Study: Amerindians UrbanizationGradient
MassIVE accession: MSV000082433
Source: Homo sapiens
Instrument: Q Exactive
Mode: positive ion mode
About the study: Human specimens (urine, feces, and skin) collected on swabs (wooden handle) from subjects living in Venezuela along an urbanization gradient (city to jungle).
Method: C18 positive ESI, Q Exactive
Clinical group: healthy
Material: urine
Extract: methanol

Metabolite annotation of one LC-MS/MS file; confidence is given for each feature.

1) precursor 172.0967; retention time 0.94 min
172.0970:22[precursor] 168.0179:22 154.0863:100[C8H12NO2+ loss of H2O] 150.0069:47 137.0598:23[C8H9O2+ loss of H2O + NH3] 126.0913:69[C7H12NO+ loss of CH2O2] 109.0648:26[C7H9O+ loss of CH5NO2] 76.0396:29[C2H6NO2+ loss of C6H8O] 72.0811:23[C4H10N+ loss of C4H4O3] 69.0702:47[C5H9+ loss of C3H5NO3]
Assignment: The ion is C8H14NO3+.

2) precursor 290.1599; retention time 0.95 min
290.1596:89[precursor] 248.9740:12 231.0865:29[C10H15O6+ loss of C3H9N] 140.1070:18[C8H14NO+ loss of C5H10O5] 129.0547:41[C6H9O3+ loss of C7H15NO3] 127.0391:12[C6H7O3+ loss of C7H17NO3] 101.0598:13[C5H9O2+ loss of C8H15NO4] 101.0234:15[C4H5O3+ loss of C9H19NO3] 85.0286:100[C4H5O2+] 60.0813:25[C3H10N+]
Assignment: Fragments are those of a acylcarnitine. Mass fits CAR 6:1;O2, C13H23NO6, as [M+H]+. The places of the oxygens and of any double bond are not determined.

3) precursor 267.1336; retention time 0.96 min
267.1332:100[precursor] 221.1291:13[C12H17N2O2+ loss of CH2O2] 203.0224:18 179.1175:27[C10H15N2O+ loss of C3H4O3] 164.1071:46[C10H14NO+ loss of C3H5NO3] 162.0914:15[C10H12NO+ loss of C3H7NO3] 153.1024:15[C8H13N2O+ loss of C5H6O3] 130.0499:26[C5H8NO3+ loss of C8H11NO] 96.0445:22[C5H6NO+ loss of C8H13NO3] 84.0809:32[C5H10N+ loss of C8H9NO4]
Assignment: Tentative composition C13H19N2O4+.

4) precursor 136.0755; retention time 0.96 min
136.0757:41[precursor] 124.0394:21 109.0649:18[C7H9O+ loss of HCN] 108.0444:9[C6H6NO+ loss of C2H4] 107.0856:8 96.0445:10[C5H6NO+ loss of C3H4] 93.0700:7[C7H9+ loss of HNCO] 91.0543:100[C7H7+ loss of CH3NO] 81.0701:15[C6H9+ loss of C2HNO] 79.0545:10[C6H7+ loss of C2H3NO]
Assignment: The ion is C8H10NO+.

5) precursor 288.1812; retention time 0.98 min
288.1801:100[precursor] 147.0764:10 130.0499:24[C5H8NO3+ loss of C9H18O2] 127.0753:38[C7H11O2+ loss of C7H15NO3] 99.0805:20[C6H11O+ loss of C8H15NO4] 85.0649:85[C5H9O+] 85.0285:59[C4H5O2+] 84.0446:10[C4H6NO+] 81.0701:12[C6H9+] 60.0813:17[C3H10N+]
Assignment: acylcarnitine; CAR 7:1;O; C14H25NO5; [M+H]+. Only the carbons, unsaturation and extra oxygens of the chain are known.

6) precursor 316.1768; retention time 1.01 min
316.1755:100[precursor] 269.1492:17 257.1020:17[C12H17O6+ loss of C3H9N] 206.1178:14[C12H16NO2+ loss of C3H10O4] 173.0810:27[C8H13O4+ loss of C7H13NO2] 155.0703:23[C8H11O3+ loss of C7H15NO3] 139.0866:21 137.0598:61[C8H9O2+ loss of C7H17NO4] 85.0286:58[C4H5O2+] 60.0812:15[C3H10N+]
Assignment: [M+H]+ of CAR 8:2;O2, C15H25NO6 (rule-based lipid annotation). Only the carbons, unsaturation and extra oxygens of the chain are known.

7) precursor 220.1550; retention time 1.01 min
220.1543:100[precursor] 202.1437:70[C10H20NO3+ loss of H2O] 184.1333:51[C10H18NO2+ loss of 2 H2O] 175.0868:33 166.1228:37[C10H16NO+ loss of 3 H2O] 146.0601:34 121.1012:32[C9H13+ loss of CH9NO4] 107.0855:30[C8H11+ loss of C2H11NO4] 91.0542:31[C7H7+ loss of C3H15NO4] 60.0449:97[C2H6NO+ loss of C8H16O3]
Assignment: Likely formula C10H21NO4 ([M+H]+, ion C10H22NO4+).

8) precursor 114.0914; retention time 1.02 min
114.0914:100[precursor] 86.0714:2 73.0650:1[C4H9O+ loss of C2H3N] 72.9374:1 72.0811:8[C4H10N+ loss of C2H2O] 71.0495:1[C4H7O+ loss of C2H5N] 70.0654:10[C4H8N+ loss of C2H4O] 69.0702:7[C5H9+ loss of CH3NO] 58.0292:1[C2H4NO+ loss of C4H8] 55.0547:1[C4H7+ loss of C2H5NO]
Assignment: The ion is C6H12NO+.

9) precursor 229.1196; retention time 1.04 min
183.1129:56[C9H15N2O2+ loss of CH2O2] 155.1179:23[C8H15N2O+ loss of C2H2O3] 138.0914:7[C8H12NO+ loss of C2H5NO3] 118.0863:20[C5H12NO2+ loss of C5H5NO2] 116.0707:100[C5H10NO2+ loss of C5H7NO2] 115.0503:12[C4H7N2O2+ loss of C6H10O2] 86.0965:70[C5H12N+ loss of C5H5NO4] 84.0446:24[C4H6NO+ loss of C6H11NO3] 72.0811:28[C4H10N+ loss of C6H7NO4] 70.0655:23[C4H8N+ loss of C6H9NO4]
Assignment: Likely formula C10H16N2O4 ([M+H]+, ion C10H17N2O4+).
Chance of each structure for C10H16N2O4 [M+H]+: Pyroglutamylvaline, CC(C)C(NC(=O)C1CCC(=O)N1)C(=O)O: 24%; Hydroxyprolyl-Proline, O=C(O)C1CCCN1C(=O)C1CC(O)CN1: 3%; CC(C)C(N)C(=O)N1C(=O)CCC1C(=O)O: 3%; something else: 70%

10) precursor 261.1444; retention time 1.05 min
261.1443:13[precursor] 244.1180:13[C11H18NO5+ loss of NH3] 198.1125:17[C10H16NO3+ loss of CH5NO2] 180.1020:16 132.1019:61[C6H14NO2+ loss of C5H7NO3] 130.0500:15[C5H8NO3+ loss of C6H13NO2] 121.0648:42 98.0601:14 86.0966:100[C5H12N+ loss of C6H9NO5] 84.0446:31[C4H6NO+ loss of C7H15NO4]
Assignment: Formula C11H20N2O5, ion [M+H]+. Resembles gamma-Glutamylleucine (O=C(CCC(N)C(=O)O)NC(CC(C)C)C(=O)O) but not peak for peak; possibly an isomer.

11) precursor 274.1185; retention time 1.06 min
274.1187:24[precursor] 228.1132:21[C13H14N3O+ loss of CH2O2] 199.0630:11 156.0770:50[C6H10N3O2+ loss of C8H6O] 132.0445:6 110.0714:100[C5H8N3+ loss of C9H8O3] 91.0543:10[C7H7+ loss of C7H9N3O3] 85.0285:10 81.0702:6 72.0811:7
Assignment: [M+H]+ of C14H15N3O3; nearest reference OC(=O)C(Cc1cnc[nH]1)NC(=O)Cc1ccccc1, or a close isomer.

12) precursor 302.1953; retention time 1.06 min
302.1954:100[precursor] 225.1123:9[C12H17O4+ loss of C3H11NO] 141.0910:8[C8H13O2+ loss of C7H15NO3] 123.1168:19[C9H15+ loss of C6H13NO5] 123.0805:15[C8H11O+ loss of C7H17NO4] 102.0914:68[C5H12NO+] 95.0856:18[C7H11+] 85.0286:95[C4H5O2+] 81.0701:20[C6H9+] 60.0813:14[C3H10N+]
Assignment: acylcarnitine; CAR 8:1;O; C15H27NO5; [M+H]+. The places of the oxygens and of any double bond are not determined.
